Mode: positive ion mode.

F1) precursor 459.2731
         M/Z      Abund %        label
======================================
      67.054           27      C5H7+
      85.065           89     C5H9O+
      95.049           28     C6H7O+
     113.059           86    C6H9O2+
     281.153           60  C19H21O2+
     311.200           32  C21H27O2+
     383.221           40  C24H31O4+
     423.251           34  C27H35O4+
     441.262          100  C27H37O5+
     459.271           82 C27H39O6+ precursor
Identity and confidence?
Ion formula C27H39O6+; adduct and structure open. Confidence 1.00. Observed at 5.3 min.

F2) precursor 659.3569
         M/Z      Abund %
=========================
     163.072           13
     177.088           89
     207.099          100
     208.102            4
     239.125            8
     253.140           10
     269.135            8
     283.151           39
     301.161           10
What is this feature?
No annotation. Observed at 5.3 min.

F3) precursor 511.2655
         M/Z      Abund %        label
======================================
      86.096            1
     222.084            2
     341.207            2 C20H30NaO3+
     385.197           14 C21H30NaO5+
     386.201            2
     469.290            2
     470.295            1
     511.265          100 C28H40NaO7+ precursor
What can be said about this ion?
Ion formula C28H40NaO7+; adduct and structure open. Confidence 0.92. Observed at 5.3 min.

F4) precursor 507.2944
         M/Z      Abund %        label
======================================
      83.085           43     C6H11+
      95.085           68     C7H11+
     113.096           48    C7H13O+
     123.117           71     C9H15+
     165.127           41   C11H17O+
     269.101           58  C13H17O6+
     466.257           60 C25H38O8+•
     471.271           47
     489.282           60  C28H41O7+
     507.296          100 C28H43O8+ precursor
What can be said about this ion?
Ion formula C28H43O8+; adduct and structure open. Confidence 0.98. Observed at 5.2 min.

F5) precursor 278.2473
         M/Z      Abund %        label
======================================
      70.065           52     C4H8N+
      81.070            3      C6H9+
      93.070            3      C7H9+
     121.101            2
     217.195            2    C16H25+
     278.247          100 C18H32NO+ precursor
What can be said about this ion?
Ion formula C18H32NO+; adduct and structure open. Confidence 0.99. Observed at 5.4 min.

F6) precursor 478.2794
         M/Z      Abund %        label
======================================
     109.101           18     C8H13+
     137.096           24    C9H13O+
     170.117           17  C9H16NO2+
     214.107          100 C10H16NO4+
     229.158           17   C16H21O+
     247.169           20  C16H23O2+
     306.169           11 C17H24NO4+
     442.257           40 C26H36NO5+
     460.268           36 C26H38NO6+
     478.279           19 C26H40NO7+ precursor
What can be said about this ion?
Ion formula C26H40NO7+; adduct and structure open. Confidence 0.99. Observed at 5.3 min.

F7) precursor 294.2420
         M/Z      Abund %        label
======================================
      69.070            4      C5H9+
      70.065           44
      81.070            4      C6H9+
      83.085            3     C6H11+
      95.085            4     C7H11+
      99.080            3    C6H11O+
     142.086            5
     258.084            4
     277.216            5  C18H29O2+
     294.242          100 C18H32NO2+ precursor
Identity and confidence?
Ion formula C18H32NO2+; adduct and structure open. Confidence 1.00. Observed at 5.2 min.

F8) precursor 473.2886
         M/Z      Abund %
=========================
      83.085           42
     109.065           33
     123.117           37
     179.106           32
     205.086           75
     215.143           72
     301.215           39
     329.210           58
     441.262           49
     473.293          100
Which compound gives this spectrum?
Unknown. Observed at 5.4 min.

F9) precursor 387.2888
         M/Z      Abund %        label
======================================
      81.070           76      C6H9+
      95.085           91     C7H11+
     107.085           49     C8H11+
     109.101           69     C8H13+
     121.101           46
     123.117           69     C9H15+
     135.117           45    C10H15+
     149.132           43    C11H17+
     369.279          100  C25H37O2+
     387.291           71 C25H39O3+ precursor
Identity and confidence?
Ion formula C25H39O3+; adduct and structure open. Likely class: Prenol lipids. Confidence 1.00. Observed at 5.4 min.

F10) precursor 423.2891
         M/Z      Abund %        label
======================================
      69.070           32      C5H9+
      81.070           49      C6H9+
      95.085           45     C7H11+
     107.085           42     C8H11+
     121.065           96     C8H9O+
     121.101           35
     137.132          100    C10H17+
     173.096           49   C12H13O+
     355.164           45
     423.288           64 C28H39O3+ precursor
What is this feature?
Ion formula probably C28H39O3+. Confidence 0.81. Observed at 5.4 min.

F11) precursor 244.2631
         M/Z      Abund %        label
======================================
      57.070           12      C4H9+
      62.060           20    C2H8NO+
      71.085           11     C5H11+
      85.101            6     C6H13+
     114.055            1
     185.059            1
     187.111            1
     244.263          100 C15H34NO+ precursor
Which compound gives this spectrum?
Ion formula C15H34NO+; adduct and structure open. Confidence 1.00. Observed at 5.4 min.

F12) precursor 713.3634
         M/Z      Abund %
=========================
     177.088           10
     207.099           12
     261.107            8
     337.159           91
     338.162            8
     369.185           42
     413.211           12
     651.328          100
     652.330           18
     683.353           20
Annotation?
Not annotated. Observed at 5.3 min.

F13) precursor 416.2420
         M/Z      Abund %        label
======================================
     102.055           45   C4H8NO2+
     152.034           50   C7H6NO3+
     170.045           47   C7H8NO4+
     173.132           50    C13H17+
     188.055           93  C7H10NO5+
     190.086           45 C11H12NO2+
     229.195           90    C17H25+
     271.205           50   C19H27O+
     398.231          100 C24H32NO4+
     416.243           48 C24H34NO5+ precursor
Annotation?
Likely formula C24H33NO5 ([M+H]+, ion C24H34NO5+). Confidence 0.81. Observed at 5.3 min.

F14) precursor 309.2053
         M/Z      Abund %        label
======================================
      71.085           19     C5H11+
      81.070           15      C6H9+
      93.070           16      C7H9+
      99.080           23    C6H11O+
     109.065           27     C7H9O+
     135.117           24    C10H15+
     137.059           43    C8H9O2+
     205.122          100  C13H17O2+
     273.184           19  C18H25O2+
     291.195           28  C18H27O3+
Which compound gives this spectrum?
Ion formula C18H29O4+; adduct and structure open. Confidence 1.00. Observed at 5.2 min.

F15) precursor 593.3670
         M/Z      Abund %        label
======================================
      85.028            8    C4H5O2+
     121.101            8
     157.101           10    C12H13+
     159.116            7    C12H15+
     253.194           44    C19H25+
     271.205          100   C19H27O+
     272.208           10
     355.262           11  C24H35O2+
     413.304           44  C27H41O3+
     431.314           36  C27H43O4+
What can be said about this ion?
Likely formula C33H52O9 ([M+H]+, ion C33H53O9+). Likely class: Steroids and steroid derivatives. Confidence 0.94. Observed at 5.2 min.

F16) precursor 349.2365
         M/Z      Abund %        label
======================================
      55.054            8      C4H7+
      59.049           14     C3H7O+
      83.085           22     C6H11+
     113.059          100    C6H9O2+
     114.063           10
     123.117            7     C9H15+
     191.106            7  C12H15O2+
     285.221            6   C20H29O+
     313.215           16  C21H29O2+
     331.226            7  C21H31O3+
What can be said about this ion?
Likely formula C21H32O4 ([M+H]+, ion C21H33O4+). Confidence 0.83. Observed at 5.1 min.

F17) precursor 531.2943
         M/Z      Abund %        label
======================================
      85.065           40     C5H9O+
      95.049           22     C6H7O+
     113.059           41    C6H9O2+
     123.080           24    C8H11O+
     267.174           61   C19H23O+
     297.220           44   C21H29O+
     409.272           46  C27H37O3+
     455.242           26  C27H35O6+
     513.283           51  C30H41O7+
     531.294          100 C30H43O8+ precursor
What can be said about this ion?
Ion formula C30H43O8+; adduct and structure open. Confidence 0.98. Observed at 5.1 min.

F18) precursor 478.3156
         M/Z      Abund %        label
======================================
      95.085           48     C7H11+
     107.085           58     C8H11+
     109.101           45     C8H13+
     121.101           44
     135.117           54    C10H15+
     147.117           47    C11H15+
     214.107           62 C10H16NO4+
     347.236           45   C25H31O+
     365.247           89  C25H33O2+
     383.258          100  C25H35O3+
What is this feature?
Ion formula C27H44NO6+; adduct and structure open. Confidence 1.00. Observed at 5.4 min.

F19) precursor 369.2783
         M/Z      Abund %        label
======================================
      81.070           15      C6H9+
      95.085           22     C7H11+
     107.085           17     C8H11+
     109.101           18     C8H13+
     119.085           12     C9H11+
     121.101           15
     149.132           12    C11H17+
     159.117           12    C12H15+
     295.241           36    C22H31+
     369.278          100 C25H37O2+ precursor
Best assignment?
Ion formula C25H37O2+; adduct and structure open. Confidence 0.98. Observed at 5.4 min.

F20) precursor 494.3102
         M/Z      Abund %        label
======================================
      93.070           51      C7H9+
     107.085           36     C8H11+
     119.085           35     C9H11+
     121.101           39
     133.101           63    C10H13+
     159.116           33    C12H15+
     161.132           39    C12H17+
     173.132           33    C13H17+
     381.242           37  C25H33O3+
     441.262          100  C27H37O5+
Annotation?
Likely formula C27H40O7 ([M+NH4]+, ion C27H44NO7+). Confidence 0.95. Observed at 5.3 min.

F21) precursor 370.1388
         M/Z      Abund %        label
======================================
     185.071            7  C11H9N2O+
     213.065           10 C12H9N2O2+
     236.081           16 C14H10N3O+
     278.128            9 C17H16N3O+
     306.123           12 C18H16N3O2+
     324.133          100 C18H18N3O3+
     325.136           12
     352.128           60 C19H18N3O4+
     353.131            9
     370.139           18 C19H20N3O5+ precursor
Annotation?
Likely formula C19H19N3O5 ([M+H]+, ion C19H20N3O5+). Confidence 1.00. Observed at 5.2 min.

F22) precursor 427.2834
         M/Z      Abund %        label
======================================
      85.065           40     C5H9O+
      95.085           27     C7H11+
     113.059           26    C6H9O2+
     267.174           67   C19H23O+
     285.184           28  C19H25O2+
     295.205           44   C21H27O+
     297.220           25   C21H29O+
     391.262           58  C27H35O2+
     409.272           89  C27H37O3+
     427.283          100 C27H39O4+ precursor
Annotation?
Ion formula C27H39O4+; adduct and structure open. Likely class: Steroids and steroid derivatives. Confidence 0.99. Observed at 5.1 min.

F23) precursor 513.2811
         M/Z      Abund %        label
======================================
     369.203            2 C21H30NaO4+
     386.201            1
     387.213           25 C21H32NaO5+
     388.217            3
     513.281          100 C28H42NaO7+ precursor
Identity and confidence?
Likely formula C28H42O7 ([M+Na]+, ion C28H42NaO7+). Confidence 0.97. Observed at 5.3 min.

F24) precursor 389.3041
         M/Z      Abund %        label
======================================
      81.070           74      C6H9+
      95.085           84     C7H11+
     107.085           54     C8H11+
     109.101           66     C8H13+
     121.101           51
     123.117           58     C9H15+
     135.117           62    C10H15+
     353.283           80   C25H37O+
     371.294          100  C25H39O2+
     389.302           49 C25H41O3+ precursor
What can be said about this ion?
Ion formula C25H41O3+; adduct and structure open. Confidence 1.00. Observed at 5.2 min.

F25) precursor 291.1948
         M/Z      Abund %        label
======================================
      81.070           27      C6H9+
      95.085           28     C7H11+
     107.049           30     C7H7O+
     109.065           36     C7H9O+
     137.060           44    C8H9O2+
     163.111           46   C11H15O+
     177.127           36   C12H17O+
     247.169           24  C16H23O2+
     273.184           40  C18H25O2+
     291.195          100 C18H27O3+ precursor
Annotation?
Ion formula C18H27O3+; adduct and structure open. Confidence 1.00. Observed at 5.2 min.

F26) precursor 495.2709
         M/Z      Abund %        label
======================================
     341.208            1 C20H30NaO3+
     369.203            6 C21H30NaO4+
     387.213           16 C21H32NaO5+
     388.217            2
     436.245            4
     437.243            1
     453.268            1
     454.259            3
     463.244            3 C27H36NaO5+
     495.271          100 C28H40NaO6+ precursor
What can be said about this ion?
Likely formula C28H40O6 ([M+Na]+, ion C28H40NaO6+). Confidence 0.92. Observed at 5.4 min.

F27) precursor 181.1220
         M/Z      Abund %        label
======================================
      79.054           16      C6H7+
      81.070           43      C6H9+
      93.070           23      C7H9+
     107.085           15     C8H11+
     119.085           11     C9H11+
     121.101          100
     135.117           35    C10H15+
     145.101           24    C11H13+
     163.111           35   C11H15O+
     181.122           17 C11H17O2+ precursor
Identity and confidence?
Likely formula C11H16O2 ([M+H]+, ion C11H17O2+). Confidence 0.83. Observed at 5.4 min.

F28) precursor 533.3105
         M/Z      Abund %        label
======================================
      85.065           68     C5H9O+
      95.049           37     C6H7O+
     113.060           90    C6H9O2+
     269.190           47   C19H25O+
     281.226           35    C21H29+
     299.236           34   C21H31O+
     411.289           48  C27H39O3+
     457.258           47  C27H37O6+
     515.300          100  C30H43O7+
     533.308           46 C30H45O8+ precursor
Annotation?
Likely formula C30H44O8 ([M+H]+, ion C30H45O8+). Confidence 0.96. Observed at 5.4 min.

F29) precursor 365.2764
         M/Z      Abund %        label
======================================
     126.052           40 C4H9NNaO2+
     240.232           21  C15H30NO+
     262.214           35 C15H29NNaO+
     263.217            4
     307.271           45 C17H36N2NaO+
     308.275            5
     365.276          100 C19H38N2NaO3+ precursor
Which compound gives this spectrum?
Lauramidopropyl betaine, CCCCCCCCCCCC(=O)NCCC[N+](C)(C)CC(=O)[O-] or a close isomer (C19H38N2O3, [M+Na]+). Confidence 0.94. Observed at 5.1 min.
Possible structures for C19H38N2O3 [M+Na]+ (probability): Lauramidopropyl betaine, CCCCCCCCCCCC(=O)NCCC[N+](C)(C)CC(=O)[O-] (0.94) | not listed (0.06)

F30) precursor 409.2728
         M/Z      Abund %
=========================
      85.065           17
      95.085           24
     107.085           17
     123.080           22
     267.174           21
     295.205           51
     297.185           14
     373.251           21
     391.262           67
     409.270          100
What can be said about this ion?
No annotation. Observed at 5.1 min.

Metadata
Organism or sample type: Alternaria
MS platform: Q Exactive
Study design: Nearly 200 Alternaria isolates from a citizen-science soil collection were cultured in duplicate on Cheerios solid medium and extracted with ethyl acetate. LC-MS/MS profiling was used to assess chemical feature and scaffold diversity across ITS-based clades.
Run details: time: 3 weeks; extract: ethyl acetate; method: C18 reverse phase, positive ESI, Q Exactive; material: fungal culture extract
Data set: Chemical and Genetic Fungal Diversity
